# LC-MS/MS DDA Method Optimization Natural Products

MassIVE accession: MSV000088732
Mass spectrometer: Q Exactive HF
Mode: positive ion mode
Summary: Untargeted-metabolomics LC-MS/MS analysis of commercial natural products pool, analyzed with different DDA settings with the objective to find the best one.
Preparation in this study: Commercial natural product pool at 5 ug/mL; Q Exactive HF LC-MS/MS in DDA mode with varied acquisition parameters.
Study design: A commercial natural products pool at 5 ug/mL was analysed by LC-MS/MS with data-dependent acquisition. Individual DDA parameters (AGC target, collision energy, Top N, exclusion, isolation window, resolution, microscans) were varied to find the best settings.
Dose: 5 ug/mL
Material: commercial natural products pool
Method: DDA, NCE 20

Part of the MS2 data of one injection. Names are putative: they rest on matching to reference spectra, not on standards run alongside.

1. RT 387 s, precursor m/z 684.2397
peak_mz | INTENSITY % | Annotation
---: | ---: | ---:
684.239 | 5 | C33H43BrN5O6+ precursor
666.226 | 8 | 
652.211 | 8 | 
456.092 | 14 | C22H23BrN3O3+
424.065 | 100 | C21H19BrN3O2+
423.999 | 5 | 
376.065 | 32 | C17H19BrN3O2+
344.039 | 77 | C16H15BrN3O+
327.013 | 57 | C16H12BrN2O+
326.972 | 5 | C10H8BrN4O4+
300.025 | 9 | 
299.018 | 4 | 
291.169 | 5 | 
Likely formula C33H42BrN5O6 ([M+H]+, ion C33H43BrN5O6+). Confidence 0.94.
Possible structures for C33H42BrN5O6 [M+H]+ (probability): COC1(C(=O)NC2(C(C)C)OC3(O)C4CCCN4C(=O)C(CC(C)C)N3C2=O)C=C2c3cccc4[nH]c(Br)c(c34)CC2N(C)C1 (in silico) 17%; CCC(C)C1C(=O)N2CCCC2C2(O)OC(NC(=O)C3(OC)C=C4c5cccc6[nH]c(Br)c(c56)CC4N(C)C3)(C(C)C)C(=O)N12 (in silico) 3%; none of these 80%

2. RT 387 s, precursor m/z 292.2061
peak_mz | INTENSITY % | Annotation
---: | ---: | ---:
292.206 | 63 | C21H26N+ precursor
254.182 | 4 | 
246.084 | 5 | 
234.149 | 5 | 
221.106 | 9 | 
141.070 | 100 | C11H9+
93.070 | 11 | C7H9+
66.899 | 4 | 
The ion is C21H26N+. Class: Naphthalenes. Confidence 1.00.

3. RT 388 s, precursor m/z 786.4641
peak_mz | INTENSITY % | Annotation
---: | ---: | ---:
786.463 | 61 | C40H68NO14+ precursor
558.327 | 32 | C28H48NO10+
540.315 | 7 | 
229.144 | 45 | C12H21O4+ (*C1CC(C)(O)C(OC(=O)CC(C)C)C(C)O1)
174.113 | 100 | C8H16NO3+
160.097 | 4 | 
132.102 | 5 | 
109.065 | 91 | C7H9O+
83.050 | 8 | C5H7O+
Putatively Turimycin H-5 (C40H67NO14, [M+H]+): C1C=CC=CC(O)C(C)CC(CC=O)C(OC2OC(C)C(OC3CC(C)(O)C(OC(=O)CC(C)C)C(C)O3)C(N(C)C)C2O)C(OC)C(O)CC(=O)OC1C. (Organic oxygen compounds > Organooxygen compounds)

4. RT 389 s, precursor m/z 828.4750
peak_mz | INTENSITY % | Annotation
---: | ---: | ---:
828.472 | 34 | C42H70NO15+ precursor
755.378 | 7 | 
754.986 | 5 | 
600.336 | 11 | 
552.422 | 5 | 
229.144 | 30 | C12H21O4+ (*C1CC(C)(O)C(OC(=O)CC(C)C)C(C)O1)
174.112 | 100 | C8H16NO3+
109.065 | 58 | C7H9O+
83.049 | 6 | C5H7O+
Level 2: josamycin | C42H69NO15 | [M+H]+ | C(C)(=O)OC1CC(=O)OC(C)CC=CC=CC(O)C(C)CC(CC=O)C(OC2OC(C)C(OC3CC(C)(O)C(OC(=O)CC(C)C)C(C)O3)C(N(C)C)C2O)C1OC. Compound class: Organooxygen compounds.

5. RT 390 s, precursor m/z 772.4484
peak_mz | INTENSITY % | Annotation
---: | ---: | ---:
772.449 | 66 | C39H66NO14+ precursor
558.327 | 22 | C28H48NO10+
540.317 | 7 | C28H46NO9+
388.231 | 6 | 
215.128 | 41 | C11H19O4+
174.113 | 100 | C8H16NO3+
156.101 | 4 | 
132.103 | 5 | 
109.065 | 74 | C7H9O+
83.049 | 7 | C5H7O+
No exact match. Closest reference: Turimycin H-5, COC1C(O)CC(=O)OC(C)CC=CC=CC(O)C(C)CC(CC=O)C1OC1OC(C)C(OC2CC(C)(O)C(OC(=O)CC(C)C)C(C)O2)C(N(C)C)C1O ([M+H]+ 786.4634), shifted by -14.0157 (-CH2). That gives C39H65NO14 ([M+H]+). Likely change: one CH2 fewer (demethylated form or lower homolog).

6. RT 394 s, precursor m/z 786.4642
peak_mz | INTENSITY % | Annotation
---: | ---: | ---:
786.464 | 56 | C40H68NO14+ precursor
558.326 | 20 | 
508.081 | 6 | 
392.821 | 7 | 
303.337 | 14 | 
243.160 | 12 | 
229.145 | 28 | 
174.113 | 79 | C8H16NO3+
160.097 | 37 | C7H14NO3+
113.060 | 8 | C6H9O2+
109.065 | 100 | C7H9O+
83.050 | 13 | C5H7O+
Turimycin H-5, COC1C(O)CC(=O)OC(C)CC=CC=CC(O)C(C)CC(CC=O)C1OC1OC(C)C(OC2CC(C)(O)C(OC(=O)CC(C)C)C(C)O2)C(N(C)C)C1O or a close isomer (C40H67NO14, [M+H]+). Confidence 0.92.
Possible structures for C40H67NO14 [M+H]+ (probability): Turimycin H-5, COC1C(O)CC(=O)OC(C)CC=CC=CC(O)C(C)CC(CC=O)C1OC1OC(C)C(OC2CC(C)(O)C(OC(=O)CC(C)C)C(C)O2)C(N(C)C)C1O 47%; CCCC(=O)OC1C(C)OC(OC2C(C)OC(OC3C(CC=O)CC(C)C(O)C=CC=CCC(C)OC(=O)CC(O)C3OC)C(O)C2N(C)C)CC1(C)OC 7%; none of these 46%

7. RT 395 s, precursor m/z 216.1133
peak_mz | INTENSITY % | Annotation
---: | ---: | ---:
216.112 | 22 | C12H14N3O+ precursor
192.962 | 8 | 
171.055 | 100 | C10H7N2O+ loss of C2H7N
Likely formula C12H13N3O ([M+H]+, ion C12H14N3O+). Confidence 0.92.

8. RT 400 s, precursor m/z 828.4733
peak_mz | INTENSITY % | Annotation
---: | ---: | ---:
828.475 | 38 | C42H70NO15+ precursor
600.337 | 15 | C30H50NO11+
229.143 | 29 | C12H21O4+ (*C1CC(C)(O)C(OC(=O)CC(C)C)C(C)O1)
215.128 | 7 | 
174.113 | 100 | C8H16NO3+
109.065 | 70 | C7H9O+
83.050 | 7 | C5H7O+
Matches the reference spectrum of josamycin. Formula C42H69NO15, ion [M+H]+, structure COC1C(OC(C)=O)CC(=O)OC(C)CC=CC=CC(O)C(C)CC(CC=O)C1OC1OC(C)C(OC2CC(C)(O)C(OC(=O)CC(C)C)C(C)O2)C(N(C)C)C1O.

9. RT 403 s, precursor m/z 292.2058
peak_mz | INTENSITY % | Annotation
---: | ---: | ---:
292.206 | 37 | C21H26N+ precursor
170.096 | 4 | C12H12N+ (*N(C)Cc1cccc2ccccc12)
141.070 | 100 | C11H9+ (*Cc1cccc2ccccc12)
93.070 | 12 | C7H9+
Putatively Terbinafine (C21H25N, [M+H]+): C(#CC=CCN(C)Cc1cccc2ccccc12)C(C)(C)C. Compound class: Naphthalenes.

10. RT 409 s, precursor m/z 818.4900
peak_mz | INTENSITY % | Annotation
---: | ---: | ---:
818.490 | 42 | C41H72NO15+ precursor
800.479 | 10 | C41H70NO14+ loss of H2O
558.327 | 21 | C28H48NO10+
416.265 | 8 | C21H38NO7+
243.159 | 44 | C13H23O4+
174.113 | 100 | C8H16NO3+
132.102 | 7 | C6H14NO2+
109.065 | 55 | C7H9O+
83.050 | 4 | C5H7O+
Likely formula C41H71NO15 ([M+H]+, ion C41H72NO15+). Confidence 0.96.

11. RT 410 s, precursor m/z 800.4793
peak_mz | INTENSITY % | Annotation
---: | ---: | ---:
800.479 | 56 | C41H70NO14+ precursor
558.327 | 27 | C28H48NO10+
540.316 | 5 | C28H46NO9+
416.265 | 5 | 
243.159 | 43 | C13H23O4+
174.113 | 100 | C8H16NO3+
156.102 | 4 | C8H14NO2+
109.065 | 74 | C7H9O+
83.050 | 7 | C5H7O+
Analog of Turimycin H-5 (COC1C(O)CC(=O)OC(C)CC=CC=CC(O)C(C)CC(CC=O)C1OC1OC(C)C(OC2CC(C)(O)C(OC(=O)CC(C)C)C(C)O2)C(N(C)C)C1O); mass difference +14.0157, +CH2. That gives C41H69NO14 ([M+H]+). Likely change: one more CH2 (methylated form or homolog).

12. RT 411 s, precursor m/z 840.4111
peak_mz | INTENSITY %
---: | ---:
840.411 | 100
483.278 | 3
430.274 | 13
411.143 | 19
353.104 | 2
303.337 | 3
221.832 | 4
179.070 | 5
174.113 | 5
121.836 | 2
Unknown.

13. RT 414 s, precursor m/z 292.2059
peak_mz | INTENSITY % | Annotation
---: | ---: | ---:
292.206 | 40 | C21H26N+ precursor
170.096 | 4 | C12H12N+ (*N(C)Cc1cccc2ccccc12)
141.070 | 100 | C11H9+ (*Cc1cccc2ccccc12)
93.070 | 12 | C7H9+
Level 2: Terbinafine | C21H25N | [M+H]+ | CN(CC=CC#CC(C)(C)C)Cc1cccc2ccccc12

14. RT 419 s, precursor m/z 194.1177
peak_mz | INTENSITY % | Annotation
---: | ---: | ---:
194.117 | 100 | C11H16NO2+ precursor
170.997 | 5 | 
170.972 | 12 | 
141.970 | 4 | 
135.044 | 22 | C8H7O2+ loss of C3H9N
58.066 | 9 | C3H8N+
Likely formula C11H15NO2 ([M+H]+, ion C11H16NO2+). Confidence 0.92.
Possible structures for C11H15NO2 [M+H]+ (probability): 1,3-Benzodioxolylbutanamine, CCC(N)Cc1ccc2c(c1)OCO2 28%; CNC(C)Cc1cccc(C(=O)O)c1 (in silico) 4%; 3-[[ethyl(methyl)amino]methyl]benzoic acid, CCN(C)Cc1cccc(C(=O)O)c1 3%; none of these 65%

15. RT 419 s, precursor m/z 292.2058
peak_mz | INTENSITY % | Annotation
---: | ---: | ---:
292.206 | 41 | C21H26N+ precursor
170.096 | 5 | C12H12N+ (*N(C)Cc1cccc2ccccc12)
141.070 | 100 | C11H9+ (*Cc1cccc2ccccc12)
93.070 | 12 | C7H9+
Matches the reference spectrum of Terbinafine. Formula C21H25N, ion [M+H]+, structure CN(CC=CC#CC(C)(C)C)Cc1cccc2ccccc12.

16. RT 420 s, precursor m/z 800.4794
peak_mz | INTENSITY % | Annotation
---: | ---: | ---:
800.479 | 56 | C41H70NO14+ precursor
558.327 | 30 | C28H48NO10+
540.316 | 7 | C28H46NO9+
243.159 | 43 | C13H23O4+
174.112 | 96 | C8H16NO3+
132.102 | 4 | 
109.065 | 100 | C7H9O+
83.050 | 9 | C5H7O+
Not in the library, but it fragments like Turimycin H-5 (COC1C(O)CC(=O)OC(C)CC=CC=CC(O)C(C)CC(CC=O)C1OC1OC(C)C(OC2CC(C)(O)C(OC(=O)CC(C)C)C(C)O2)C(N(C)C)C1O) offset by +14.0157 = +CH2. Ion C41H70NO14+, neutral C41H69NO14. Likely change: one more CH2 (methylated form or homolog).

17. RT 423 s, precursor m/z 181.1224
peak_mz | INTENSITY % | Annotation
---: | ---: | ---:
181.122 | 100 | C11H17O2+ precursor
163.112 | 13 | C11H15O+ loss of H2O
145.101 | 3 | C11H13+ loss of 2 H2O
139.075 | 2 | C8H11O2+ loss of C3H6
137.132 | 1 | C10H17+ loss of CO2
135.117 | 13 | C10H15+ loss of CH2O2
125.060 | 1 | C7H9O2+ loss of C4H8
123.081 | 1 | C8H11O+ loss of C3H6O
121.102 | 3 | C9H13+ loss of C2H4O2
116.972 | 1 | 
107.086 | 5 | C8H11+ loss of C3H6O2
95.086 | 3 | C7H11+ loss of C4H6O2
93.070 | 1 | C7H9+ loss of C4H8O2
81.070 | 1 | C6H9+
[M+H]+, C11H16O2, CC1(C)CCCC2(C)OC(=O)C=C12, Dihydroactinidiolide [level 2]

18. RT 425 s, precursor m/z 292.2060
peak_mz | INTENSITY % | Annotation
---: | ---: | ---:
292.206 | 41 | C21H26N+ precursor
170.096 | 4 | C12H12N+ (*N(C)Cc1cccc2ccccc12)
141.070 | 100 | C11H9+ (*Cc1cccc2ccccc12)
93.070 | 12 | C7H9+
Terbinafine, C21H25N, [M+H]+, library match (level 2). SMILES CN(CC=CC#CC(C)(C)C)Cc1cccc2ccccc12

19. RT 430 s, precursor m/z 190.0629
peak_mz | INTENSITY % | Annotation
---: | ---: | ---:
190.063 | 100 | C8H13ClNO2+ precursor
173.037 | 17 | C8H10ClO2+ loss of NH3
172.052 | 13 | C8H11ClNO+ loss of H2O
169.035 | 3 | 
167.055 | 25 | 
166.981 | 14 | 
158.037 | 77 | C7H9ClNO+ loss of CH4O
154.086 | 10 | C8H12NO2+ loss of HCl
149.045 | 7 | 
122.060 | 18 | C7H8NO+ loss of CH5ClO
111.081 | 4 | C7H11O+ loss of CH2ClNO
The ion is C8H13ClNO2+. Confidence 0.98.

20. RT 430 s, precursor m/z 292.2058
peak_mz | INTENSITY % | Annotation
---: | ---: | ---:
292.206 | 38 | C21H26N+ precursor
170.096 | 4 | C12H12N+ (*N(C)Cc1cccc2ccccc12)
141.070 | 100 | C11H9+ (*Cc1cccc2ccccc12)
93.070 | 11 | C7H9+
Putatively Terbinafine (C21H25N, [M+H]+): CN(CC=CC#CC(C)(C)C)Cc1cccc2ccccc12. Class: Benzenoids / Naphthalenes.

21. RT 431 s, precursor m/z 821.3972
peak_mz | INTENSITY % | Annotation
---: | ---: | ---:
821.389 | 18 | C43H57N4O12+ precursor
683.048 | 6 | 
424.222 | 7 | 
397.151 | 56 | C20H21N4O5+
380.121 | 9 | 
367.323 | 6 | 
221.833 | 11 | 
196.970 | 6 | 
101.108 | 15 | C5H13N2+
99.092 | 30 | C5H11N2+
98.084 | 35 | 
97.076 | 100 | C5H9N2+
82.972 | 6 | 
Likely formula C43H56N4O12 ([M+H]+, ion C43H57N4O12+). Class: Naphthofurans. Confidence 0.93.
Possible structures for C43H56N4O12 [M+H]+ (probability): COC1C=COC2(C)Oc3c(C)c(O)c4c(c3C2=O)C(=O)C(C=NN2CCN(C)CC2)=C(NC(=O)C(C)=CC=CC(C)C(O)C(C)C(O)C(C)C(OC(C)=O)C1C)C4=O 30%; COC1C=COC2(C)OC3C#CC(=O)c4c(O)c(c(C=NN5CCN(C)CC5)c(O)c4C3=C2O)NC(=O)C(C)=CC=CC(C)C(O)C(C)C(O)C(C)C(OC(C)=O)C1C 4%; COC1C=COC2(C)Oc3c(C)c(O)c4c(O)c(c(C=NN=CN5CCCC5)c(O)c4c3C2=O)NC(=O)C(C)=CC=CC(C)C(O)C(C)C(O)C(C)C(OC(C)=O)C1C 3%; none of these 63%

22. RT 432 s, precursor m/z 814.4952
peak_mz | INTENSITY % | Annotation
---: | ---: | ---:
814.497 | 59 | C42H72NO14+ precursor
558.327 | 29 | C28H48NO10+
430.280 | 7 | C22H40NO7+
303.339 | 9 | 
257.174 | 45 | C14H25O4+
174.112 | 100 | C8H16NO3+
156.102 | 5 | C8H14NO2+
109.065 | 73 | C7H9O+
83.050 | 10 | C5H7O+
Likely formula C42H71NO14 ([M+H]+, ion C42H72NO14+). Confidence 0.96.
Possible structures for C42H71NO14 [M+H]+ (probability): COC1C(O)CC(=O)OC(C)CC=CC=CC(O)C(C)CC(CC=O)C1OC1OC(C)C(OC2CC(C)(O)C(OC(=O)CCCC(C)C)C(C)O2)C(N(C)C)C1O (in silico) 6%; CCCOC1(C)CC(OC2C(C)OC(OC3C(CC=O)CC(C)C(O)C=CC=CCC(C)OC(=O)CC(O)C3OC)C(O)C2N(C)C)OC(C)C1OC(=O)CCC 5%; CCCCCCC(=O)OC1C(C)OC(OC2C(C)OC(OC3C(CC=O)CC(C)C(O)C=CC=CCC(C)OC(=O)CC(O)C3OC)C(O)C2N(C)C)CC1(C)O (in silico) 5%; none of these 84%

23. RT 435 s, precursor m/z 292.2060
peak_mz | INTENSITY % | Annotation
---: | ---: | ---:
292.206 | 38 | C21H26N+ precursor
170.097 | 5 | C12H12N+ (*N(C)Cc1cccc2ccccc12)
141.070 | 100 | C11H9+ (*Cc1cccc2ccccc12)
93.070 | 11 | C7H9+
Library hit: Terbinafine; C21H25N; [M+H]+; CN(CC=CC#CC(C)(C)C)Cc1cccc2ccccc12.

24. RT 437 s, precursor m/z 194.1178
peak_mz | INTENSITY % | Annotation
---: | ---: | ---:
194.118 | 100 | C11H16NO2+ precursor
170.997 | 4 | 
170.973 | 11 | 
141.971 | 4 | 
135.044 | 17 | C8H7O2+ loss of C3H9N
58.066 | 7 | C3H8N+
Likely formula C11H15NO2 ([M+H]+, ion C11H16NO2+). Confidence 0.91.
Possible structures for C11H15NO2 [M+H]+ (probability): 1,3-Benzodioxolylbutanamine, CCC(N)Cc1ccc2c(c1)OCO2 26%; none of these 74%

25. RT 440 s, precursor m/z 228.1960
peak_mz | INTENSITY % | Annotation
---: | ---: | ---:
228.195 | 29 | C13H26NO2+ precursor
222.977 | 27 | 
211.169 | 16 | C13H23O2+ loss of NH3
204.967 | 77 | 
193.159 | 40 | C13H21O+ loss of H2O + NH3
175.148 | 100 | C13H19+ loss of 2 H2O + NH3
163.940 | 17 | 
151.148 | 17 | C11H19+ loss of C2H7NO2
133.101 | 18 | C10H13+ loss of C3H13NO2
109.101 | 47 | C8H13+
97.101 | 32 | C7H13+
95.086 | 55 | C7H11+
83.086 | 25 | C6H11+
81.071 | 17 | C6H9+
The ion is C13H26NO2+. Confidence 1.00.

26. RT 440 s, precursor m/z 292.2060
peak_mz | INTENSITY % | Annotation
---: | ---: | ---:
292.206 | 41 | C21H26N+ precursor
170.096 | 4 | C12H12N+ (*N(C)Cc1cccc2ccccc12)
141.070 | 100 | C11H9+ (*Cc1cccc2ccccc12)
93.070 | 11 | C7H9+
Terbinafine, C21H25N, [M+H]+, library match (level 2). SMILES CN(CC=CC#CC(C)(C)C)Cc1cccc2ccccc12

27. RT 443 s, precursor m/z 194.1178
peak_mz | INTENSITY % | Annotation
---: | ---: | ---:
194.118 | 100 | C11H16NO2+ precursor
170.997 | 4 | 
170.973 | 11 | 
141.970 | 4 | 
135.044 | 18 | C8H7O2+ loss of C3H9N
58.066 | 7 | C3H8N+
Likely formula C11H15NO2 ([M+H]+, ion C11H16NO2+). Confidence 0.93.
Possible structures for C11H15NO2 [M+H]+ (probability): 1,3-Benzodioxolylbutanamine, CCC(N)Cc1ccc2c(c1)OCO2 14%; none of these 86%

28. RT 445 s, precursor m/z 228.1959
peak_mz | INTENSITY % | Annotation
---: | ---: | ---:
228.196 | 20 | C13H26NO2+ precursor
211.170 | 18 | C13H23O2+ loss of NH3
204.967 | 21 | 
193.159 | 43 | C13H21O+ loss of H2O + NH3
175.148 | 100 | C13H19+ loss of 2 H2O + NH3
151.149 | 18 | C11H19+ loss of C2H7NO2
133.101 | 19 | C10H13+ loss of C3H13NO2
111.081 | 16 | C7H11O+
109.101 | 47 | C8H13+
97.102 | 32 | C7H13+
95.086 | 51 | C7H11+
83.086 | 34 | C6H11+
81.070 | 24 | C6H9+
69.070 | 12 | C5H9+
The ion is C13H26NO2+. Class: Fatty Acyls. Confidence 1.00.

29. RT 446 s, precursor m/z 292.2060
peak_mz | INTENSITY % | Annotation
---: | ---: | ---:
292.206 | 41 | C21H26N+ precursor
170.097 | 6 | C12H12N+ (*N(C)Cc1cccc2ccccc12)
141.070 | 100 | C11H9+ (*Cc1cccc2ccccc12)
93.070 | 11 | C7H9+
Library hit: Terbinafine; C21H25N; [M+H]+; CN(CC=CC#CC(C)(C)C)Cc1cccc2ccccc12. Stereochemistry is not determined.

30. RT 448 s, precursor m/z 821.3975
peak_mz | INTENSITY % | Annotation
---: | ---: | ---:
789.361 | 13 | 
667.293 | 12 | C40H43O9+
398.158 | 11 | 
397.151 | 100 | 
380.123 | 14 | 
303.320 | 14 | 
151.076 | 10 | C9H11O2+
114.103 | 11 | C5H12N3+
101.108 | 31 | C5H13N2+
99.092 | 41 | C5H11N2+
98.084 | 62 | 
97.076 | 59 | C5H9N2+
85.076 | 7 | C4H9N2+
70.066 | 18 | C4H8N+
Likely formula C43H56N4O12 ([M+H]+, ion C43H57N4O12+). Class: Naphthofurans. Confidence 0.97.
Possible structures for C43H56N4O12 [M+H]+ (probability): COC1C=COC2(C)Oc3c(C)c(O)c4c(c3C2=O)C(=O)C(C=NN2CCN(C)CC2)=C(NC(=O)C(C)=CC=CC(C)C(O)C(C)C(O)C(C)C(OC(C)=O)C1C)C4=O 51%; COC1C=COC2(C)OC3C#CC(=O)c4c(O)c(c(C=NN5CCN(C)CC5)c(O)c4C3=C2O)NC(=O)C(C)=CC=CC(C)C(O)C(C)C(O)C(C)C(OC(C)=O)C1C 4%; COC1C=COC2(C)Oc3c(C)c(O)c4c(O)c(c(C=NN=CN5CCCC5)c(O)c4c3C2=O)NC(=O)C(C)=CC=CC(C)C(O)C(C)C(O)C(C)C(OC(C)=O)C1C 3%; none of these 42%

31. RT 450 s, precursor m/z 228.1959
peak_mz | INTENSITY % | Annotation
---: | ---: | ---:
228.196 | 23 | C13H26NO2+ precursor
211.169 | 18 | C13H23O2+ loss of NH3
204.967 | 13 | 
193.159 | 57 | C13H21O+ loss of H2O + NH3
175.148 | 100 | C13H19+ loss of 2 H2O + NH3
151.148 | 19 | C11H19+ loss of C2H7NO2
133.101 | 16 | C10H13+ loss of C3H13NO2
111.081 | 13 | C7H11O+
109.101 | 49 | C8H13+
97.102 | 31 | C7H13+
95.086 | 63 | C7H11+
83.086 | 34 | C6H11+
81.070 | 21 | C6H9+
69.071 | 13 | C5H9+
The ion is C13H26NO2+. Class: Fatty Acyls. Confidence 1.00.

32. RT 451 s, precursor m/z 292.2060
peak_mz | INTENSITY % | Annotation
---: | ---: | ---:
292.206 | 41 | C21H26N+ precursor
170.096 | 5 | C12H12N+
141.070 | 100 | C11H9+
93.070 | 12 | C7H9+
The ion is C21H26N+. Confidence 1.00.

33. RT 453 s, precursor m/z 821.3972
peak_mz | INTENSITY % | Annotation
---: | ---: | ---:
789.362 | 11 | 
667.302 | 10 | 
398.159 | 11 | 
397.151 | 100 | 
380.124 | 20 | C20H18N3O5+
303.312 | 5 | C16H39N4O+
151.075 | 6 | C9H11O2+
114.103 | 9 | C5H12N3+
101.108 | 33 | C5H13N2+
99.092 | 41 | C5H11N2+
98.084 | 60 | 
97.076 | 44 | C5H9N2+
85.077 | 6 | C4H9N2+
70.066 | 14 | C4H8N+
Likely formula C43H56N4O12 ([M+H]+, ion C43H57N4O12+). Class: Naphthofurans. Confidence 0.97.
Possible structures for C43H56N4O12 [M+H]+ (probability): COC1C=COC2(C)Oc3c(C)c(O)c4c(c3C2=O)C(=O)C(C=NN2CCN(C)CC2)=C(NC(=O)C(C)=CC=CC(C)C(O)C(C)C(O)C(C)C(OC(C)=O)C1C)C4=O 51%; COC1C=COC2(C)OC3C#CC(=O)c4c(O)c(c(C=NN5CCN(C)CC5)c(O)c4C3=C2O)NC(=O)C(C)=CC=CC(C)C(O)C(C)C(O)C(C)C(OC(C)=O)C1C 4%; COC1C=COC2(C)Oc3c(C)c(O)c4c(O)c(c(C=NN=CN5CCCC5)c(O)c4c3C2=O)NC(=O)C(C)=CC=CC(C)C(O)C(C)C(O)C(C)C(OC(C)=O)C1C 3%; none of these 42%
